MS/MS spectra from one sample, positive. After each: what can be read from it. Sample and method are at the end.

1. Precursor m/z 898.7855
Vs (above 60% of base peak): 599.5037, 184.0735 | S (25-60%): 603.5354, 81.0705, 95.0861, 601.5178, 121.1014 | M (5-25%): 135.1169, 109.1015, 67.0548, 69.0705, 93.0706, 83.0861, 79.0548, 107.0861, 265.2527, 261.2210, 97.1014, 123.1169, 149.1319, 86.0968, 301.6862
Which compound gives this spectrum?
Level 4: C57H104NO6+. tR 18.3 min.
Peak formulas, by exact mass: 67.0548: C5H7+ | 69.0705: C5H9+ | 79.0548: C6H7+ | 81.0705: C6H9+ | 83.0861: C6H11+ | 86.0968: C5H12N+ | 93.0706: C7H9+ | 95.0861: C7H11+ | 97.1014: C7H13+ | 107.0861: C8H11+ | 109.1015: C8H13+ | 121.1014: C9H13+ | 123.1169: C9H15+ | 135.1169: C10H15+ | 184.0735: C9H12O4+• | 265.2527: C18H33O+ | 599.5037: C39H67O4+ | 603.5354: C39H71O4+

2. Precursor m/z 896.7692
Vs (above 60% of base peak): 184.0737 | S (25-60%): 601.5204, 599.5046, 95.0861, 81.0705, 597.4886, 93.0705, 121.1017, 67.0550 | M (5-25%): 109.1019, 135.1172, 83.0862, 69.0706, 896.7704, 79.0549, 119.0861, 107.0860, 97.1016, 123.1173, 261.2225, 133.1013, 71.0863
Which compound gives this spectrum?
The ion is best explained as C57H102NO6+. tR 18.3 min.
Peak formulas, by exact mass: 67.0550: C5H7+ | 69.0706: C5H9+ | 71.0863: C5H11+ | 79.0549: C6H7+ | 81.0705: C6H9+ | 83.0862: C6H11+ | 93.0705: C7H9+ | 95.0861: C7H11+ | 97.1016: C7H13+ | 107.0860: C8H11+ | 109.1019: C8H13+ | 119.0861: C9H11+ | 121.1017: C9H13+ | 123.1173: C9H15+ | 133.1013: C10H13+ | 135.1172: C10H15+ | 184.0737: C9H12O4+• | 261.2225: C18H29O+ | 597.4886: C39H65O4+ | 599.5046: C39H67O4+ | 601.5204: C39H69O4+ | 896.7704: C57H102NO6+ precursor

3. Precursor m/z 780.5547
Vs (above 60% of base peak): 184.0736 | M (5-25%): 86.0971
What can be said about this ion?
Composition C42H80NNaO8P+; not identified further. Likely class: Glycerophospholipids. This ion alone may not settle the call. Estimated probability 0.90. tR 18.2 min.
Peak formulas, by exact mass: 86.0971: C5H12N+

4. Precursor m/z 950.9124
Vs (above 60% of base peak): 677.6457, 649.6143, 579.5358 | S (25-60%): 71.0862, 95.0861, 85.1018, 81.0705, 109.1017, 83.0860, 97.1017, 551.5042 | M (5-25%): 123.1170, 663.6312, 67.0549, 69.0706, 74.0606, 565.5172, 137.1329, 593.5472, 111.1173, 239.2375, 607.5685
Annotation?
Composition C60H120NO6+; not identified further. Likely class: Glycerolipids. Estimated probability 0.98. tR 17.4 min.
Peak formulas, by exact mass: 67.0549: C5H7+ | 69.0706: C5H9+ | 71.0862: C5H11+ | 81.0705: C6H9+ | 83.0860: C6H11+ | 85.1018: C6H13+ | 95.0861: C7H11+ | 97.1017: C7H13+ | 109.1017: C8H13+ | 111.1173: C8H15+ | 123.1170: C9H15+ | 137.1329: C10H17+ | 239.2375: C16H31O+ | 551.5042: C35H67O4+ | 579.5358: C37H71O4+ | 607.5685: C39H75O4+ | 649.6143: C42H81O4+ | 663.6312: C43H83O4+ | 677.6457: C44H85O4+

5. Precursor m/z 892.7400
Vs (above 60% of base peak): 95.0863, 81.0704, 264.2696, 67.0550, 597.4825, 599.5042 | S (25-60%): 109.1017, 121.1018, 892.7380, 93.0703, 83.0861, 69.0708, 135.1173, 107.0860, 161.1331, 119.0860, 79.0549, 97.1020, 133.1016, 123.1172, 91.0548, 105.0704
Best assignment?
Composition C57H98NO6+; not identified further. Likely class: Glycerolipids. Estimated probability 1.00. tR 17.3 min.
Peak formulas, by exact mass: 67.0550: C5H7+ | 69.0708: C5H9+ | 79.0549: C6H7+ | 81.0704: C6H9+ | 83.0861: C6H11+ | 91.0548: C7H7+ | 93.0703: C7H9+ | 95.0863: C7H11+ | 97.1020: C7H13+ | 105.0704: C8H9+ | 107.0860: C8H11+ | 109.1017: C8H13+ | 119.0860: C9H11+ | 121.1018: C9H13+ | 123.1172: C9H15+ | 133.1016: C10H13+ | 135.1173: C10H15+ | 161.1331: C12H17+ | 264.2696: C18H34N+ | 599.5042: C39H67O4+ | 892.7380: C57H98NO6+ precursor

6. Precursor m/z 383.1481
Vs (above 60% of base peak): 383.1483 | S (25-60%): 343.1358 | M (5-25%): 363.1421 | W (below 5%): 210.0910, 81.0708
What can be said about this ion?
Not annotated. tR 18.5 min.

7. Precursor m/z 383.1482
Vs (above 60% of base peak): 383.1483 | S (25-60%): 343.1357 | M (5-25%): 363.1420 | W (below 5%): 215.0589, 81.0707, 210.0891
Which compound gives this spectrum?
No annotation. tR 18.7 min.

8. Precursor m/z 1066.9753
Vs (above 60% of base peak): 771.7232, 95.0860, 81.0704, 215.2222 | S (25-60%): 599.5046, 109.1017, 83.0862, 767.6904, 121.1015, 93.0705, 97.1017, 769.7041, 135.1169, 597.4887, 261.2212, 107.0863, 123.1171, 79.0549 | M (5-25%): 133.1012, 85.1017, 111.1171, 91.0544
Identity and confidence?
Ion C69H128NO6+, likely [M+NH4]+ of C69H124O6; structure open. Likely class: Glycerolipids. Estimated probability 0.98. tR 17.3 min.
Peak formulas, by exact mass: 79.0549: C6H7+ | 81.0704: C6H9+ | 83.0862: C6H11+ | 85.1017: C6H13+ | 91.0544: C7H7+ | 93.0705: C7H9+ | 95.0860: C7H11+ | 97.1017: C7H13+ | 107.0863: C8H11+ | 109.1017: C8H13+ | 111.1171: C8H15+ | 121.1015: C9H13+ | 123.1171: C9H15+ | 133.1012: C10H13+ | 135.1169: C10H15+ | 597.4887: C39H65O4+ | 599.5046: C39H67O4+ | 771.7232: C51H95O4+

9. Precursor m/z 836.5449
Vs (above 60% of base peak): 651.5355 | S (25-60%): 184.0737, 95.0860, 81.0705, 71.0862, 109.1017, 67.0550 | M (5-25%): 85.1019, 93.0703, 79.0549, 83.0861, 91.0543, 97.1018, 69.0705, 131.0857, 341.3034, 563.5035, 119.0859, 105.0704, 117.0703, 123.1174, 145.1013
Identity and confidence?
PS 40:6, C46H78NO10P, [M+H]+; phosphatidylserine by its class-specific fragments. tR 17.6 min.
Peak formulas, by exact mass: 67.0550: C5H7+ | 69.0705: C5H9+ | 71.0862: C5H11+ | 79.0549: C6H7+ | 81.0705: C6H9+ | 83.0861: C6H11+ | 85.1019: C6H13+ | 91.0543: C7H7+ | 93.0703: C7H9+ | 95.0860: C7H11+ | 97.1018: C7H13+ | 105.0704: C8H9+ | 109.1017: C8H13+ | 117.0703: C9H9+ | 119.0859: C9H11+ | 123.1174: C9H15+ | 131.0857: C10H11+ | 145.1013: C11H13+ | 563.5035: C36H67O4+

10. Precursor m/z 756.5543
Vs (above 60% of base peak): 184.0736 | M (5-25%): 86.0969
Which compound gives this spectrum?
Fragments are those of a phosphatidylcholine. Mass fits PC 34:3, C42H78NO8P, as [M+H]+. Only the total of carbons and double bonds is known. tR 19.1 min.
Peak formulas, by exact mass: 86.0969: C5H12N+ | 184.0736: C5H15NO4P+

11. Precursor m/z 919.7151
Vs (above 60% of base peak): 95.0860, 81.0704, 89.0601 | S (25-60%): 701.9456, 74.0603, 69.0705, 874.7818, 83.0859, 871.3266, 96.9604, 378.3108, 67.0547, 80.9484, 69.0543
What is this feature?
Ion formula probably C57H100KO6+. tR 17.7 min.
Peak formulas, by exact mass: 67.0547: C5H7+ | 69.0705: C5H9+ | 81.0704: C6H9+ | 83.0859: C6H11+ | 95.0860: C7H11+

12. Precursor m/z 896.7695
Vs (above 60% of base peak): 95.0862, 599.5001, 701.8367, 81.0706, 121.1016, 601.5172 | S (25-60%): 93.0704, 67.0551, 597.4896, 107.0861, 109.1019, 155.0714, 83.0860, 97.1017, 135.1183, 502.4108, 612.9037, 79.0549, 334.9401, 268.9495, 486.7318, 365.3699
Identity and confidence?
Composition C57H102NO6+; not identified further. Likely class: Glycerolipids. Estimated probability 0.97. tR 18.9 min.
Peak formulas, by exact mass: 67.0551: C5H7+ | 79.0549: C6H7+ | 81.0706: C6H9+ | 83.0860: C6H11+ | 93.0704: C7H9+ | 95.0862: C7H11+ | 97.1017: C7H13+ | 107.0861: C8H11+ | 109.1019: C8H13+ | 121.1016: C9H13+ | 135.1183: C10H15+ | 155.0714: C8H11O3+ | 502.4108: C28H56NO6+ | 597.4896: C39H65O4+

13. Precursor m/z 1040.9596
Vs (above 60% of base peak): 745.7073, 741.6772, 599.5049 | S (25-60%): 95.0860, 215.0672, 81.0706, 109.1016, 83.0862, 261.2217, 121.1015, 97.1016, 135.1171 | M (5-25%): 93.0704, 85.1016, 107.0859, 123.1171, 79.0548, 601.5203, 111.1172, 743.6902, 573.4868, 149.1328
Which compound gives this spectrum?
Ion C67H126NO6+, likely [M+NH4]+ of C67H122O6; structure open. Likely class: Glycerolipids. Estimated probability 0.98. tR 17.2 min.
Peak formulas, by exact mass: 79.0548: C6H7+ | 81.0706: C6H9+ | 83.0862: C6H11+ | 85.1016: C6H13+ | 93.0704: C7H9+ | 95.0860: C7H11+ | 97.1016: C7H13+ | 107.0859: C8H11+ | 109.1016: C8H13+ | 111.1172: C8H15+ | 121.1015: C9H13+ | 123.1171: C9H15+ | 135.1171: C10H15+ | 149.1328: C11H17+ | 261.2217: C18H29O+ | 599.5049: C39H67O4+ | 601.5203: C39H69O4+ | 741.6772: C49H89O4+ | 745.7073: C49H93O4+

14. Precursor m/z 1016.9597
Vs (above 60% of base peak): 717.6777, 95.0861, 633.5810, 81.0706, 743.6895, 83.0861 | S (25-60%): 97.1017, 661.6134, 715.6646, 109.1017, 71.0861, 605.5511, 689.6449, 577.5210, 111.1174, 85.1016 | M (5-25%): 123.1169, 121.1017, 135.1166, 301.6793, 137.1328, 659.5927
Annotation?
Level 3: TG 62:2 | C65H122O6 | [M+NH4]+. tR 17.5 min.
Peak formulas, by exact mass: 71.0861: C5H11+ | 81.0706: C6H9+ | 83.0861: C6H11+ | 85.1016: C6H13+ | 95.0861: C7H11+ | 97.1017: C7H13+ | 109.1017: C8H13+ | 111.1174: C8H15+ | 121.1017: C9H13+ | 123.1169: C9H15+ | 135.1166: C10H15+ | 137.1328: C10H17+ | 577.5210: C37H69O4+ | 605.5511: C39H73O4+ | 661.6134: C43H81O4+ | 689.6449: C45H85O4+ | 715.6646: C47H87O4+ | 717.6777: C47H89O4+

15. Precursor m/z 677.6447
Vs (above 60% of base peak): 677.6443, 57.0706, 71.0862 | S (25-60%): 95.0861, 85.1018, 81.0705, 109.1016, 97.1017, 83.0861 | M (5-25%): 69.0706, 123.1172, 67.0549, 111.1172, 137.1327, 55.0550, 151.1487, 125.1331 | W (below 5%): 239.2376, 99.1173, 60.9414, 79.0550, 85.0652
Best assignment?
Composition C44H85O4+; not identified further. Likely class: Glycerolipids. Estimated probability 0.96. tR 17.2 min.
Peak formulas, by exact mass: 55.0550: C4H7+ | 57.0706: C4H9+ | 67.0549: C5H7+ | 69.0706: C5H9+ | 71.0862: C5H11+ | 79.0550: C6H7+ | 81.0705: C6H9+ | 83.0861: C6H11+ | 85.1018: C6H13+ | 95.0861: C7H11+ | 97.1017: C7H13+ | 99.1173: C7H15+ | 109.1016: C8H13+ | 111.1172: C8H15+ | 123.1172: C9H15+ | 125.1331: C9H17+ | 137.1327: C10H17+ | 151.1487: C11H19+ | 239.2376: C16H31O+ | 677.6443: C44H85O4+ precursor

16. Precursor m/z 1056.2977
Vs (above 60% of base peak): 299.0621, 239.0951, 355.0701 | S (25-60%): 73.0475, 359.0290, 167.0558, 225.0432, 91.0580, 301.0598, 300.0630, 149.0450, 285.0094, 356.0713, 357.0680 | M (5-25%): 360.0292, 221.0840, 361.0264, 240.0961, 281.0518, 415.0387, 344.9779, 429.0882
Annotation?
Not annotated. tR 18.5 min.

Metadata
Organism or sample type: Danio rerio
Acquired on: Thermo Q Exactive HF-X Orbitrap
Run details: material: muscle; time: 4 weeks; genotype: tango2 mutant; method: reversed phase C18, positive/negative switching, lipidomics; chromatography: Reversed phase; ACQUITY UPLC BEH C18 (100 x 2.1mm,1.7um)
Title: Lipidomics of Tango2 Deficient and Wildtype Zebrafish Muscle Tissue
